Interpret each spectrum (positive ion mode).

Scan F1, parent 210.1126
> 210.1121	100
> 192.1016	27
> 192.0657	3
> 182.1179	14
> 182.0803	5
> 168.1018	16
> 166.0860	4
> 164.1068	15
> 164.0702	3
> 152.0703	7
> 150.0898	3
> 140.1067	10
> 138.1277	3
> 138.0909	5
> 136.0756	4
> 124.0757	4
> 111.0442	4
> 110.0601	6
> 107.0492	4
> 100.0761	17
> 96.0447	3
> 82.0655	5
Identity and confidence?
Ion formula C11H16NO3+; adduct and structure open. RT = 0.9 min.
Assigned peaks: 82.0655: C5H8N+; 96.0447: C5H6NO+; 100.0761: C5H10NO+; 107.0492: C7H7O+; 110.0601: C6H8NO+; 111.0442: C6H7O2+ (C5H9NO lost); 124.0757: C7H10NO+ (C4H6O2 lost); 136.0756: C8H10NO+ (C3H6O2 lost); 138.0909: C8H12NO+ (C3H4O2 lost); 138.1277: C9H16N+ (C2O3 lost); 140.1067: C8H14NO+ (C3H2O2 lost); 152.0703: C8H10NO2+ (C3H6O lost); 164.0702: C9H10NO2+ (C2H6O lost); 164.1068: C10H14NO+ (CH2O2 lost); 166.0860: C9H12NO2+ (C2H4O lost); 168.1018: C9H14NO2+ (C2H2O lost); 182.1179: C10H16NO2+ (CO lost); 192.1016: C11H14NO2+ (H2O lost); 210.1121: C11H16NO3+ precursor

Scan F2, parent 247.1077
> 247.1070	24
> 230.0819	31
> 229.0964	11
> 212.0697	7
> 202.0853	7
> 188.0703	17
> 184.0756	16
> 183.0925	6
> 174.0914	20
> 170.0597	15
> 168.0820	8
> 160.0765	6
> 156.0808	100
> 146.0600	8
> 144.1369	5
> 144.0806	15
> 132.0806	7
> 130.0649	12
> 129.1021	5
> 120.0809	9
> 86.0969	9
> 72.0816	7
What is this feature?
Ion C13H15N2O3+, likely [M+H]+ of C13H14N2O3; structure open. RT = 1.3 min.
Chance of each structure for C13H14N2O3 [M+H]+: O=C(O)C1Cc2c([nH]c3ccccc23)C(CO)N1 0.43; 2-amino-5-(1H-indol-3-yl)-4-oxopentanoic acid, NC(CC(=O)Cc1c[nH]c2ccccc12)C(=O)O 0.04; something else 0.53
Assigned peaks: 72.0816: C4H10N+; 120.0809: C8H10N+; 130.0649: C9H8N+; 132.0806: C9H10N+; 144.0806: C10H10N+; 146.0600: C9H8NO+; 156.0808: C11H10N+ (C2H5NO3 lost); 160.0765: C10H10NO+ (C3H5NO2 lost); 170.0597: C11H8NO+ (C2H7NO2 lost); 174.0914: C11H12NO+ (C2H3NO2 lost); 183.0925: C12H11N2+ (CH2O2 + H2O lost); 184.0756: C12H10NO+ (CH5NO2 lost); 188.0703: C11H10NO2+ (C2H5NO lost); 230.0819: C13H12NO3+ (NH3 lost); 247.1070: C13H15N2O3+ precursor

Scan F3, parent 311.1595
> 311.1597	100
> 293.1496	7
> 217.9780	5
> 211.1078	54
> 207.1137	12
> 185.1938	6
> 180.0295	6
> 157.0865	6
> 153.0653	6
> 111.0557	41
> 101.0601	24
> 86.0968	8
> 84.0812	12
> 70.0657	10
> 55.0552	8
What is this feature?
Tentative composition C15H23N2O5+. This ion alone may not settle the call. RT = 1.0 min.
Assigned peaks: 55.0552: C4H7+; 70.0657: C4H8N+; 84.0812: C5H10N+; 86.0968: C5H12N+; 101.0601: C5H9O2+; 111.0557: C5H7N2O+; 153.0653: C7H9N2O2+; 157.0865: C8H13O3+; 180.0295: C8H6NO4+; 207.1137: C11H15N2O2+; 211.1078: C10H15N2O3+; 293.1496: C15H21N2O4+ (H2O lost); 311.1597: C15H23N2O5+ precursor

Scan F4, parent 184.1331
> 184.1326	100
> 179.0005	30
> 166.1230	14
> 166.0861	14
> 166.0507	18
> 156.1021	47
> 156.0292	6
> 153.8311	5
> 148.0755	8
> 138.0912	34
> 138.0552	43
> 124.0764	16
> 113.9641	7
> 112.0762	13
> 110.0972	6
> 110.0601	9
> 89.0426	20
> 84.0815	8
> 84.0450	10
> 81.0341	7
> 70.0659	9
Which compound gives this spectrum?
Ion formula C10H18NO2+; adduct and structure open. RT = 0.7 min.
Assigned peaks: 70.0659: C4H8N+; 81.0341: C5H5O+; 84.0450: C4H6NO+; 84.0815: C5H10N+; 110.0601: C6H8NO+ (C4H10O lost); 110.0972: C7H12N+ (C3H6O2 lost); 112.0762: C6H10NO+ (C4H8O lost); 124.0764: C7H10NO+ (C3H8O lost); 138.0912: C8H12NO+ (C2H6O lost); 156.1021: C8H14NO2+ (C2H4 lost); 166.1230: C10H16NO+ (H2O lost); 184.1326: C10H18NO2+ precursor

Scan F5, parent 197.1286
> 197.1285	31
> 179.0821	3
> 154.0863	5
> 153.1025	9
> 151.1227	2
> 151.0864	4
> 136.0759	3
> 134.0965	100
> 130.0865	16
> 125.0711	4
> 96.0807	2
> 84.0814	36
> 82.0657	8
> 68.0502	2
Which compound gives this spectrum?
Ion formula C10H17N2O2+; adduct and structure open. Class: Carboxylic acids and derivatives. RT = 1.2 min.
Assigned peaks: 82.0657: C5H8N+; 84.0814: C5H10N+; 130.0865: C6H12NO2+ (C4H5N lost); 134.0965: C9H12N+ (CH5NO2 lost); 153.1025: C8H13N2O+ (C2H4O lost); 154.0863: C8H12NO2+ (C2H5N lost); 197.1285: C10H17N2O2+ precursor

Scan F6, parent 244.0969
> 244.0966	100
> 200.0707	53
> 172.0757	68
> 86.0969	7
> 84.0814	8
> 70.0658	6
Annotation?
Ion C14H14NO3+, likely [M+H]+ of C14H13NO3; structure open. RT = 1.3 min.
Chance of each structure for C14H13NO3 [M+H]+: 2-hydroxyethyl 5-phenylpyridine-2-carboxylate, O=C(OCCO)c1ccc(-c2ccccc2)cn1 0.48; something else 0.52
Assigned peaks: 70.0658: C4H8N+; 172.0757: C11H10NO+ (C3H4O2 lost); 200.0707: C12H10NO2+ (C2H4O lost); 244.0966: C14H14NO3+ precursor

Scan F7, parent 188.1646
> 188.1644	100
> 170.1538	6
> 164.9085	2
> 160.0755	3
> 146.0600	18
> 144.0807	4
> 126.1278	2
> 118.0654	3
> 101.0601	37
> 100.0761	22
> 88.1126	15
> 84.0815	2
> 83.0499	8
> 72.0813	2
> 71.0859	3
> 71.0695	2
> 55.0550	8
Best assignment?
Ion C10H22NO2+, likely [M+H]+ of C10H21NO2; structure open. RT = 1.2 min.
Assigned peaks: 55.0550: C4H7+; 71.0859: C5H11+; 72.0813: C4H10N+; 83.0499: C5H7O+; 84.0815: C5H10N+; 88.1126: C5H14N+; 100.0761: C5H10NO+ (C5H12O lost); 101.0601: C5H9O2+ (C5H13N lost); 126.1278: C8H16N+ (C2H6O2 lost); 170.1538: C10H20NO+ (H2O lost); 188.1644: C10H22NO2+ precursor

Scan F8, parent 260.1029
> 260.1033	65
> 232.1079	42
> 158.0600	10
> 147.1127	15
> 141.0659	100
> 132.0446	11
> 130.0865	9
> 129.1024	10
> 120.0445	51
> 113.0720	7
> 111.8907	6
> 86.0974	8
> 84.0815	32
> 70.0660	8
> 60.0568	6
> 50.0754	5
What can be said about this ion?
Level 4: C13H13N3O3 | [M+H]+. RT = 1.3 min.
Assigned peaks: 70.0660: C4H8N+; 84.0815: C5H10N+; 113.0720: C5H9N2O+; 120.0445: C7H6NO+; 132.0446: C8H6NO+; 141.0659: C6H9N2O2+; 158.0600: C10H8NO+; 232.1079: C12H14N3O2+ (CO lost); 260.1033: C13H14N3O3+ precursor

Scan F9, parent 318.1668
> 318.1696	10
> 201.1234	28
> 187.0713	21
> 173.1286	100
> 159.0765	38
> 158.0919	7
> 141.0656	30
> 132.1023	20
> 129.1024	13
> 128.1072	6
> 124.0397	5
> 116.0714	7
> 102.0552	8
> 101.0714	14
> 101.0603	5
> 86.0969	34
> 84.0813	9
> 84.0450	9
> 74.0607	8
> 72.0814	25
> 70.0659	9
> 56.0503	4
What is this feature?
Ion C13H24N3O6+, likely [M+H]+ of C13H23N3O6; structure open. RT = 0.7 min.
Assigned peaks: 56.0503: C3H6N+; 70.0659: C4H8N+; 72.0814: C4H10N+; 74.0607: C3H8NO+; 84.0450: C4H6NO+; 84.0813: C5H10N+; 86.0969: C5H12N+; 101.0603: C5H9O2+; 101.0714: C4H9N2O+; 102.0552: C4H8NO2+; 116.0714: C5H10NO2+; 124.0397: C6H6NO2+; 128.1072: C7H14NO+; 129.1024: C6H13N2O+; 132.1023: C6H14NO2+; 141.0656: C6H9N2O2+; 158.0919: C6H12N3O2+; 159.0765: C6H11N2O3+; 173.1286: C8H17N2O2+; 187.0713: C7H11N2O4+; 201.1234: C9H17N2O3+; 318.1696: C13H24N3O6+ precursor

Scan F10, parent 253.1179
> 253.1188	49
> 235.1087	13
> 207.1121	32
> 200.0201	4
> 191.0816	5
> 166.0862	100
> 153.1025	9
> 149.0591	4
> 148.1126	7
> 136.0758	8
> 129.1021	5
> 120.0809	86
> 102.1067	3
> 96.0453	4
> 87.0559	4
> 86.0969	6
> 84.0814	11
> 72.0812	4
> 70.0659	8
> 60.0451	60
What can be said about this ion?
Formula C12H16N2O4, ion [M+H]+. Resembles Ser-phe (NC(CO)C(=O)NC(Cc1ccccc1)C(=O)O) but not peak for peak; possibly an isomer. (Carboxylic acids and derivatives). RT = 0.7 min.
Assigned peaks: 60.0451: C2H6NO+; 70.0659: C4H8N+; 72.0812: C4H10N+; 84.0814: C5H10N+; 86.0969: C5H12N+; 87.0559: C3H7N2O+; 120.0809: C8H10N+; 129.1021: C6H13N2O+; 136.0758: C8H10NO+; 149.0591: C9H9O2+; 166.0862: C9H12NO2+ (C3H5NO2 lost); 235.1087: C12H15N2O3+ (H2O lost); 253.1188: C12H17N2O4+ precursor

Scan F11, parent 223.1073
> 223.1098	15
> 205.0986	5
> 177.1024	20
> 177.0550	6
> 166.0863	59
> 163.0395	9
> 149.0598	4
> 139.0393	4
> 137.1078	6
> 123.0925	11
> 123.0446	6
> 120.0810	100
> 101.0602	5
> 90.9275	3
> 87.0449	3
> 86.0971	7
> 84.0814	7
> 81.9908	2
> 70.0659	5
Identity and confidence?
Glycyl-phenylalanine, NCC(=O)NC(Cc1ccccc1)C(=O)O or a close isomer (C11H14N2O3, [M+H]+). Class: Carboxylic acids and derivatives. RT = 0.8 min.
Chance of each structure for C11H14N2O3 [M+H]+: Glycyl-phenylalanine, NCC(=O)NC(Cc1ccccc1)C(=O)O 0.90; something else 0.10
Assigned peaks: 70.0659: C4H8N+; 84.0814: C5H10N+; 86.0971: C5H12N+; 101.0602: C5H9O2+; 120.0810: C8H10N+; 123.0446: C7H7O2+; 123.0925: C7H11N2+; 137.1078: C8H13N2+ (C3H2O3 lost); 149.0598: C9H9O2+ (C2H6N2O lost); 163.0395: C9H7O3+ (C2H8N2 lost); 166.0863: C9H12NO2+ (C2H3NO lost); 177.0550: C10H9O3+ (CH6N2 lost); 177.1024: C10H13N2O+ (CH2O2 lost); 223.1098: C11H15N2O3+ precursor

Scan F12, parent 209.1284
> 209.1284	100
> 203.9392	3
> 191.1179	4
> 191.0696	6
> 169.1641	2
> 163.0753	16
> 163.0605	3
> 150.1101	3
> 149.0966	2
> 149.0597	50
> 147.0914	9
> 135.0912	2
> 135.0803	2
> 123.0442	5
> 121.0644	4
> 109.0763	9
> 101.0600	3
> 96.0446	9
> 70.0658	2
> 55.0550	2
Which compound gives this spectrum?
Ion formula C11H17N2O2+; adduct and structure open. RT = 1.0 min.
Assigned peaks: 55.0550: C4H7+; 70.0658: C4H8N+; 96.0446: C5H6NO+; 101.0600: C5H9O2+; 109.0763: C6H9N2+; 121.0644: C8H9O+ (C3H8N2O lost); 123.0442: C7H7O2+ (C4H10N2 lost); 135.0803: C9H11O+ (C2H6N2O lost); 135.0912: C8H11N2+ (C3H6O2 lost); 147.0914: C9H11N2+ (C2H6O2 lost); 149.0597: C9H9O2+ (C2H8N2 lost); 163.0753: C10H11O2+ (CH6N2 lost); 191.1179: C11H15N2O+ (H2O lost); 209.1284: C11H17N2O2+ precursor

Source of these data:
Species: Homo sapiens
Acquired on: Q Exactive
Sample metadata: time: visit T1; clinical group: rheumatoid arthritis; treatment: anti-inflammatory diet; material: feces; extract: methanol-water (1:1); method: C18 reverse phase, ESI positive, Q Exactive
Project: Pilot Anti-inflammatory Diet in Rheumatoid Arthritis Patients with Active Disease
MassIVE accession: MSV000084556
